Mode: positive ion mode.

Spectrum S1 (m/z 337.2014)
337.2013:97[C19H29O5+ precursor] 319.2273:7 305.1746:10[C18H25O4+ (CH4O lost)] 235.1331:100[C14H19O3+ (C5H10O2 lost)] 207.1381:17[C13H19O2+ (C6H10O3 lost)] 191.1431:6[C13H19O+ (C6H10O4 lost)] 189.1274:12[C13H17O+ (C6H12O4 lost)] 175.1118:8[C12H15O+ (C7H14O4 lost)] 151.0755:34[C9H11O2+ (C10H18O3 lost)] 133.1012:6 129.0547:7[C6H9O3+] 123.0805:7[C8H11O+] 109.1013:7[C8H13+] 97.0285:34[C5H5O2+]
-> The ion is C19H29O5+. Confidence 1.00. Retention 7.5 min.

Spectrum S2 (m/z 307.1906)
307.1903:48[C18H27O4+ precursor] 289.1803:39[C18H25O3+ (H2O lost)] 271.1696:15[C18H23O2+ (2 H2O lost)] 151.0755:53[C9H11O2+ (C9H16O2 lost)] 149.0962:14[C10H13O+ (C8H14O3 lost)] 119.0856:16[C9H11+ (C9H16O4 lost)] 109.1012:100[C8H13+ (C10H14O4 lost)] 109.0649:43[C7H9O+ (C11H18O3 lost)] 107.0856:20[C8H11+] 99.0441:24[C5H7O2+] 95.0855:22[C7H11+] 95.0491:16[C6H7O+] 93.0699:15[C7H9+] 81.0701:15[C6H9+]
-> The ion is C18H27O4+. Confidence 1.00. Retention 7.9 min.

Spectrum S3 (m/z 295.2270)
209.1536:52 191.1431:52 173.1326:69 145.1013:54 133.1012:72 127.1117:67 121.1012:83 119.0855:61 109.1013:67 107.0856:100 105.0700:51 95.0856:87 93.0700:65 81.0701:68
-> Unknown. Retention 7.6 min.

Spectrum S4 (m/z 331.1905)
331.1897:100[C20H27O4+ precursor] 313.1801:41[C20H25O3+ (H2O lost)] 313.1447:16 313.1119:17 285.1849:19[C19H25O2+ (CH2O2 lost)] 271.1696:16[C18H23O2+ (C2H4O2 lost)] 133.1011:16 119.0855:16[C9H11+] 109.1013:18[C8H13+] 107.0856:23[C8H11+] 105.0700:17[C8H9+] 95.0856:22[C7H11+] 93.0699:16[C7H9+] 81.0701:18[C6H9+]
-> The ion is C20H27O4+. Confidence 1.00. Retention 7.6 min.

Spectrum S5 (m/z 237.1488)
237.1484:100[C14H21O3+ precursor] 219.1382:20[C14H19O2+ (H2O lost)] 195.1379:25[C12H19O2+ (C2H2O lost)] 179.1066:56[C11H15O2+ (C3H6O lost)] 177.1274:17[C12H17O+ (C2H4O2 lost)] 161.0961:12[C11H13O+ (C3H8O2 lost)] 159.1169:13[C12H15+ (C2H6O3 lost)] 137.0961:14[C9H13O+ (C5H8O2 lost)] 135.0804:14[C9H11O+ (C5H10O2 lost)] 111.0440:16[C6H7O2+ (C8H14O lost)] 109.1012:13[C8H13+ (C6H8O3 lost)] 107.0855:20[C8H11+ (C6H10O3 lost)] 83.0856:29[C6H11+ (C8H10O3 lost)] 83.0493:13[C5H7O+ (C9H14O2 lost)]
-> Ion C14H21O3+, likely [M+H]+ of C14H20O3; structure open. Confidence 0.76. Retention 7.6 min.

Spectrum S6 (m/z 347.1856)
347.1847:100[C20H27O5+ precursor] 329.1751:53[C20H25O4+ (H2O lost)] 311.1644:21[C20H23O3+ (2 H2O lost)] 301.1801:24[C19H25O3+ (CH2O2 lost)] 283.1694:23[C19H23O2+ (CH2O2 + H2O lost)] 145.1012:17[C11H13+] 135.0803:17[C9H11O+] 121.1012:17 119.0856:19[C9H11+] 109.1012:21[C8H13+] 107.0856:25[C8H11+] 105.0699:17[C8H9+] 95.0856:19[C7H11+] 81.0701:20[C6H9+]
-> The ion is C20H27O5+. Confidence 1.00. Retention 7.7 min.

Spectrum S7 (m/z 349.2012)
349.2000:100[C20H29O5+ precursor] 331.1906:53[C20H27O4+ (H2O lost)] 313.1801:40[C20H25O3+ (2 H2O lost)] 285.1849:28[C19H25O2+ (CH2O2 + H2O lost)] 145.1011:31[C11H13+] 135.0804:34[C9H11O+] 133.1011:30 123.0805:28[C8H11O+] 109.1013:39[C8H13+] 109.0648:29[C7H9O+] 107.0855:38[C8H11+] 95.0855:29[C7H11+] 95.0492:28[C6H7O+] 93.0699:30[C7H9+]
-> The ion is C20H29O5+. Confidence 1.00. Retention 7.7 min.

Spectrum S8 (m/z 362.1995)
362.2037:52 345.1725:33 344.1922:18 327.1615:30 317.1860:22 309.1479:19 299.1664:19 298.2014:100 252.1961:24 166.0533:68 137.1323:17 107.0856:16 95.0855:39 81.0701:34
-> No annotation. Retention 7.5 min.

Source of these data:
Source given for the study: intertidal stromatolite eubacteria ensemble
MS platform: Q Exactive
Sample: setting: stromatolite barrage pool; extract: methanol (100%); material: pool water (dissolved organic matter); site: S10; method: C18 reverse phase, positive ESI, Q Exactive
Data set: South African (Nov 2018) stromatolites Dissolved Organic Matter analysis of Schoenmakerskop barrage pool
